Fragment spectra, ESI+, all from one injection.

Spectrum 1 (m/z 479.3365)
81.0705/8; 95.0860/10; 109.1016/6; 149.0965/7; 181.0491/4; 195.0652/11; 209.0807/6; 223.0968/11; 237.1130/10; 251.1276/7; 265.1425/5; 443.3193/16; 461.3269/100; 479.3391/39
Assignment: The ion is C28H47O6+. Retention time: 5.2 min.
Annotated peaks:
81.0705 C6H9+
95.0860 C7H11+
109.1016 C8H13+
149.0965 C10H13O+
195.0652 C10H11O4+
209.0807 C11H13O4+
223.0968 C12H15O4+
237.1130 C13H17O4+
251.1276 C14H19O4+
461.3269 C28H45O5+ (H2O lost)
479.3391 C28H47O6+ (precursor)

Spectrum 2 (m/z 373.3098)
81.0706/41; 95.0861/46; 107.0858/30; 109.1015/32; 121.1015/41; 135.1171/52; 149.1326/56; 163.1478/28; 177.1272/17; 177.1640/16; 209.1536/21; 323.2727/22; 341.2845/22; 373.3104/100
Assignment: The ion is C25H41O2+. Likely class: Steroids and steroid derivatives. Retention time: 7.5 min.
Annotated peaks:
81.0706 C6H9+
95.0861 C7H11+
107.0858 C8H11+
109.1015 C8H13+
149.1326 C11H17+
163.1478 C12H19+
177.1272 C12H17O+ (C13H24O lost)
177.1640 C13H21+ (C12H20O2 lost)
209.1536 C13H21O2+ (C12H20 lost)
341.2845 C24H37O+ (CH4O lost)
373.3104 C25H41O2+ (precursor)
Structure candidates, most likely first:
COC(=O)CCC(C)C1CCC2C3CCC4CC(O)CCC4(C)C3CCC12C as [M+H-H2O]+ 0.38
COC(=O)CCC(C)C1CCC2C3CCC4CCCCC4(C)C3=CCC12C as [M+H]+ 0.07
COC(=O)CCC(C)C1CCC2C3CCC4CCC(O)CC4(C)C3CCC12C as [M+H-H2O]+ 0.03
CC(CCC(=O)OCO)C1CCC2C3CCC4CCCCC4(C)C3CCC12C as [M+H-H2O]+ 0.03
COC(=O)CCC(C)C1CCC2C3CCC4(O)CCCCC4(C)C3CCC12C as [M+H-H2O]+ 0.03
other 0.46

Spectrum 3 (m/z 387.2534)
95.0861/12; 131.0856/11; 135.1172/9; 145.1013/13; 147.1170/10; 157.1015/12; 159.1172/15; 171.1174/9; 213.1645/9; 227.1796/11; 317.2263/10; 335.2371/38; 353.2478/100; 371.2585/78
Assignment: Level 3: related to the [M+H]+ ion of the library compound, CC(CCC(=O)OCC#CCO)C1CCC2C3C(O)CC4CC(O)CCC4(C)C3CC(=O)C12C, with -C4H8O2 (-88.0524 Da). So [M+H]+ of C24H34O4. Treat the relationship as a lead only. Retention time: 4.9 min.
Annotated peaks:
95.0861 C7H11+
131.0856 C10H11+
145.1013 C11H13+
147.1170 C11H15+
157.1015 C12H13+
159.1172 C12H15+
171.1174 C13H15+
213.1645 C16H21+ (C8H14O4 lost)

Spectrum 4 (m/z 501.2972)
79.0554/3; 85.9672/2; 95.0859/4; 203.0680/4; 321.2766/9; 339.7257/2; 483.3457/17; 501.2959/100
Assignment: Not annotated. Retention time: 7.4 min.

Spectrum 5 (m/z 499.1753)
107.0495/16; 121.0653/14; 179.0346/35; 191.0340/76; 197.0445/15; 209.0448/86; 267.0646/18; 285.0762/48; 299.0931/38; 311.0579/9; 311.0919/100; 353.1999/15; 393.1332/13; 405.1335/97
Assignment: C30H27O7+; most likely C30H26O7 as [M+H]+. No structure assigned. Likely class: Diarylheptanoids. Retention time: 5.8 min.
Annotated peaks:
107.0495 C7H7O+
121.0653 C8H9O+
179.0346 C9H7O4+
191.0340 C10H7O4+
197.0445 C9H9O5+
209.0448 C10H9O5+
285.0762 C16H13O5+
299.0931 C17H15O5+
311.0919 C18H15O5+ (C12H12O2 lost)
393.1332 C23H21O6+ (C7H6O lost)
405.1335 C24H21O6+ (C6H6O lost)
Structure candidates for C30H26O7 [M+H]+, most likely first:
COc1c(Cc2ccccc2O)c(O)c(Cc2ccccc2O)c2c1C(=O)CC(c1ccc(O)cc1)O2 (in silico) 0.07
COc1c(Cc2ccccc2O)c(O)c2c(c1Cc1ccccc1O)OC(c1ccc(O)cc1)CC2=O (in silico) 0.06
other 0.87

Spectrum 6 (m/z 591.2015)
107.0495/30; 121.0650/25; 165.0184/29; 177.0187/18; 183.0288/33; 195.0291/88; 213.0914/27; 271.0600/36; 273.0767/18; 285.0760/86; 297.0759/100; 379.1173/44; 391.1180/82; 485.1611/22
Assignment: C36H31O8+; most likely C36H30O8 as [M+H]+. No structure assigned. Likely class: Diarylheptanoids. Retention time: 6.0 min.
Annotated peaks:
107.0495 C7H7O+
121.0650 C8H9O+
165.0184 C8H5O4+
177.0187 C9H5O4+
183.0288 C8H7O5+
195.0291 C9H7O5+
213.0914 C14H13O2+
271.0600 C15H11O5+
273.0767 C15H13O5+
285.0760 C16H13O5+
297.0759 C17H13O5+
391.1180 C23H19O6+
485.1611 C29H25O7+ (C7H6O lost)

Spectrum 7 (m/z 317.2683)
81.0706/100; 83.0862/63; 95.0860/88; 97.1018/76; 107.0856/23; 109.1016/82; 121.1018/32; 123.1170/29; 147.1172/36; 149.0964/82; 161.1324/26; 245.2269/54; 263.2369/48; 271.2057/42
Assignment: C18H37O4+; most likely C18H36O4 as [M+H]+. No structure assigned. Likely class: Fatty Acyls. Retention time: 5.9 min.
Annotated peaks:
81.0706 C6H9+
83.0862 C6H11+
95.0860 C7H11+
97.1018 C7H13+
107.0856 C8H11+
109.1016 C8H13+
123.1170 C9H15+ (C9H22O4 lost)
147.1172 C11H15+ (C7H22O4 lost)
149.0964 C10H13O+ (C8H24O3 lost)
161.1324 C12H17+ (C6H20O4 lost)
245.2269 C18H29+ (H8O4 lost)
263.2369 C18H31O+ (3 H2O lost)
Structure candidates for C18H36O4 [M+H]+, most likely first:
9,10-Dihydroxystearic acid, CCCCCCCCC(O)C(O)CCCCCCCC(=O)O 0.09
2,12-dihydroxyoctadecanoic acid, CCCCCCC(O)CCCCCCCCCC(O)C(=O)O 0.04
other 0.87

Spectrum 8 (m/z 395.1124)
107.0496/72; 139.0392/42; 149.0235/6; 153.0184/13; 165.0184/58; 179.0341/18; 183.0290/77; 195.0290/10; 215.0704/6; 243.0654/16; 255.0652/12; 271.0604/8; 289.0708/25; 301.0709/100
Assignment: The ion is C22H19O7+. Likely class: Diarylheptanoids. Retention time: 4.9 min.
Annotated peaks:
107.0496 C7H7O+
139.0392 C7H7O3+
149.0235 C8H5O3+
153.0184 C7H5O4+
165.0184 C8H5O4+
179.0341 C9H7O4+
183.0290 C8H7O5+
195.0290 C9H7O5+
215.0704 C13H11O3+ (C9H8O4 lost)
243.0654 C14H11O4+ (C8H8O3 lost)
255.0652 C15H11O4+ (C7H8O3 lost)
271.0604 C15H11O5+ (C7H8O2 lost)
289.0708 C15H13O6+ (C7H6O lost)
301.0709 C16H13O6+ (C6H6O lost)

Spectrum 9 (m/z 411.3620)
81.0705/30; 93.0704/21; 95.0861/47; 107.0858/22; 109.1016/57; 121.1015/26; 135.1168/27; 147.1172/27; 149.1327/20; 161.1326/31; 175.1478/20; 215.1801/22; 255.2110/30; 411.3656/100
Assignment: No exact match. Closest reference: 24-oxocholesterol (LMST01010133), CC(C)C(=O)CCC(C)C1CCC2C3CC=C4CC(O)CCC4(C)C3CCC12C ([M+H-H2O]+ 383.3308), shifted by +28.0313 (+C2H4). That gives C29H47O+. Treat the relationship as a lead only. Retention time: 5.7 min.
Annotated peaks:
81.0705 C6H9+
93.0704 C7H9+
95.0861 C7H11+
107.0858 C8H11+
109.1016 C8H13+
147.1172 C11H15+
149.1327 C11H17+
161.1326 C12H17+
175.1478 C13H19+
215.1801 C16H23+ (C13H24O lost)
255.2110 C19H27+ (C10H20O lost)
411.3656 C29H47O+ (precursor)

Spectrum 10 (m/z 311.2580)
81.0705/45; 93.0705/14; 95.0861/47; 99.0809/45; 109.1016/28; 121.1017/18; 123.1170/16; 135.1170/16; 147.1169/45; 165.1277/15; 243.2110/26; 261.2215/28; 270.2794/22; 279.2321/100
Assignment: The ion is C19H35O3+. Likely class: Fatty Acyls. Retention time: 7.4 min.
Annotated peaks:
81.0705 C6H9+
93.0705 C7H9+
95.0861 C7H11+
99.0809 C6H11O+
109.1016 C8H13+
123.1170 C9H15+ (C10H20O3 lost)
147.1169 C11H15+ (C8H20O3 lost)
165.1277 C11H17O+ (C8H18O2 lost)
243.2110 C18H27+ (CH8O3 lost)
261.2215 C18H29O+ (CH6O2 lost)
279.2321 C18H31O2+ (CH4O lost)

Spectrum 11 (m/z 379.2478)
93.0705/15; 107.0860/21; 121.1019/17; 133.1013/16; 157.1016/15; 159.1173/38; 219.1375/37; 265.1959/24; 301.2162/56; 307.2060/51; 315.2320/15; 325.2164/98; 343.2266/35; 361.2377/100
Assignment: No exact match. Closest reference: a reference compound, CC(CCC(=O)O)C1CCC2C3C(=O)C(O)C4CC(O)CCC4(C)C3CCC12C ([M+H]+ 407.2792), shifted by -28.0313 (-C2H4). That gives C22H34O5 ([M+H]+). Treat the relationship as a lead only. Retention time: 4.9 min.
Annotated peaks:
93.0705 C7H9+
107.0860 C8H11+
157.1016 C12H13+
159.1173 C12H15+
265.1959 C20H25+ (C2H10O5 lost)
307.2060 C22H27O+ (H8O4 lost)
315.2320 C21H31O2+ (CH2O2 + H2O lost)
325.2164 C22H29O2+ (3 H2O lost)
343.2266 C22H31O3+ (2 H2O lost)
361.2377 C22H33O4+ (H2O lost)

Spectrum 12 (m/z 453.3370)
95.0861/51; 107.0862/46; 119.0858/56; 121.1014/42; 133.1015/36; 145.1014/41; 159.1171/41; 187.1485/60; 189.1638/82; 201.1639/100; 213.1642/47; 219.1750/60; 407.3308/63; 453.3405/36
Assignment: The ion is C30H45O3+. Likely class: Prenol lipids. Retention time: 5.4 min.
Annotated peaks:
95.0861 C7H11+
107.0862 C8H11+
119.0858 C9H11+
145.1014 C11H13+
159.1171 C12H15+
187.1485 C14H19+
189.1638 C14H21+
201.1639 C15H21+
213.1642 C16H21+
219.1750 C15H23O+
407.3308 C29H43O+ (CH2O2 lost)
453.3405 C30H45O3+ (precursor)

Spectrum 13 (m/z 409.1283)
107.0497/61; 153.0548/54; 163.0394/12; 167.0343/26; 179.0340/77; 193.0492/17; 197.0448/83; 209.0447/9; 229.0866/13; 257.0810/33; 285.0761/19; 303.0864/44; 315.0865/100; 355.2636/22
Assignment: C23H21O7+; most likely C23H20O7 as [M+H]+. No structure assigned. Likely class: Diarylheptanoids. Retention time: 5.3 min.
Annotated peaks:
107.0497 C7H7O+
153.0548 C8H9O3+
163.0394 C9H7O3+
167.0343 C8H7O4+
179.0340 C9H7O4+
193.0492 C10H9O4+
197.0448 C9H9O5+
209.0447 C10H9O5+
229.0866 C14H13O3+ (C9H8O4 lost)
257.0810 C15H13O4+ (C8H8O3 lost)
285.0761 C16H13O5+ (C7H8O2 lost)
303.0864 C16H15O6+ (C7H6O lost)
315.0865 C17H15O6+ (C6H6O lost)

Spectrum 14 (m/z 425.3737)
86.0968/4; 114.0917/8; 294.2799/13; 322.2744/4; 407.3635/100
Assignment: C25H49N2O3+; most likely C25H48N2O3 as [M+H]+. No structure assigned. Likely class: Carboxylic acids and derivatives. Retention time: 7.1 min.
Annotated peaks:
86.0968 C5H12N+
114.0917 C6H12NO+
294.2799 C19H36NO+ (C6H13NO2 lost)
322.2744 C20H36NO2+ (C5H13NO lost)
407.3635 C25H47N2O2+ (H2O lost)

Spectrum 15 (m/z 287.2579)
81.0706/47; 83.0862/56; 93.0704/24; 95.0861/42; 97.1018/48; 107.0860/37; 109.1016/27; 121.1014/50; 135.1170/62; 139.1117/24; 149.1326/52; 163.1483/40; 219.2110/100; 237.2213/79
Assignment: C17H35O3+; most likely C17H34O3 as [M+H]+. No structure assigned. Likely class: Fatty Acyls. Retention time: 6.9 min.
Annotated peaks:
81.0706 C6H9+
83.0862 C6H11+
93.0704 C7H9+ (C10H26O3 lost)
95.0861 C7H11+ (C10H24O3 lost)
97.1018 C7H13+ (C10H22O3 lost)
107.0860 C8H11+ (C9H24O3 lost)
109.1016 C8H13+ (C9H22O3 lost)
139.1117 C9H15O+ (C8H20O2 lost)
149.1326 C11H17+ (C6H18O3 lost)
219.2110 C16H27+ (CH8O3 lost)
237.2213 C16H29O+ (CH6O2 lost)

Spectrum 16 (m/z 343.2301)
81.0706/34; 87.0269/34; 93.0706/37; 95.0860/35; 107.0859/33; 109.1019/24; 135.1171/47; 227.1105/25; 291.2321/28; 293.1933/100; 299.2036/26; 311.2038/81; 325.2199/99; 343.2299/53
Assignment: Tentative composition C19H35O3S+. Retention time: 6.2 min.
Annotated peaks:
81.0706 C6H9+
87.0269 C4H7S+
93.0706 C7H9+
95.0860 C7H11+
107.0859 C8H11+
109.1019 C8H13+
227.1105 C12H19O2S+ (C7H16O lost)
291.2321 C19H31O2+ (H4OS lost)
293.1933 C18H29OS+ (CH6O2 lost)
311.2038 C18H31O2S+ (CH4O lost)
325.2199 C19H33O2S+ (H2O lost)
343.2299 C19H35O3S+ (precursor)

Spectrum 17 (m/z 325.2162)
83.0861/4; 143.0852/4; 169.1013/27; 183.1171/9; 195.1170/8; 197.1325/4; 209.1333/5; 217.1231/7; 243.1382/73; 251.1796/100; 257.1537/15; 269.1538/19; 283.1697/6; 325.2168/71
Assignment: The ion is C22H29O2+. Retention time: 4.5 min.
Annotated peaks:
83.0861 C6H11+
143.0852 C11H11+ (C11H18O2 lost)
169.1013 C13H13+ (C9H16O2 lost)
183.1171 C14H15+ (C8H14O2 lost)
195.1170 C15H15+ (C7H14O2 lost)
197.1325 C15H17+ (C7H12O2 lost)
209.1333 C16H17+ (C6H12O2 lost)
217.1231 C14H17O2+ (C8H12 lost)
243.1382 C16H19O2+ (C6H10 lost)
251.1796 C19H23+ (C3H6O2 lost)
257.1537 C17H21O2+ (C5H8 lost)
269.1538 C18H21O2+ (C4H8 lost)
283.1697 C19H23O2+ (C3H6 lost)
325.2168 C22H29O2+ (precursor)

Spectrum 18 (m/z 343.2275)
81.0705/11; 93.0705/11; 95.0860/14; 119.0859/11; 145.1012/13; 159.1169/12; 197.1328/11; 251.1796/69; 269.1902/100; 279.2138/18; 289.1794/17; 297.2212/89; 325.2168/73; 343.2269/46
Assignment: The ion is C22H31O3+. Retention time: 4.6 min.
Annotated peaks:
81.0705 C6H9+
93.0705 C7H9+
95.0860 C7H11+
119.0859 C9H11+
145.1012 C11H13+ (C11H18O3 lost)
159.1169 C12H15+ (C10H16O3 lost)
197.1328 C15H17+ (C7H14O3 lost)
251.1796 C19H23+ (C3H8O3 lost)
269.1902 C19H25O+ (C3H6O2 lost)
297.2212 C21H29O+ (CH2O2 lost)
325.2168 C22H29O2+ (H2O lost)
343.2269 C22H31O3+ (precursor)

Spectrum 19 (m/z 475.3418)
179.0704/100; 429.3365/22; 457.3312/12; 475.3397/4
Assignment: The ion is C29H47O5+. Retention time: 7.6 min.
Annotated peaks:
179.0704 C10H11O3+
429.3365 C28H45O3+ (CH2O2 lost)
457.3312 C29H45O4+ (H2O lost)
475.3397 C29H47O5+ (precursor)

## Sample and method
Source: Mus musculus
MS platform: Q Exactive
Method: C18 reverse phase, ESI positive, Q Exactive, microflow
Diet phase: returned to normal diet
Extract: methanol-water (4:1)
Health: healthy
Treatment: iron-supplemented diet (0.6% Fe)
Time: day 12
Material: feces
Title: 09182020 Mouse diet study microflow
MassIVE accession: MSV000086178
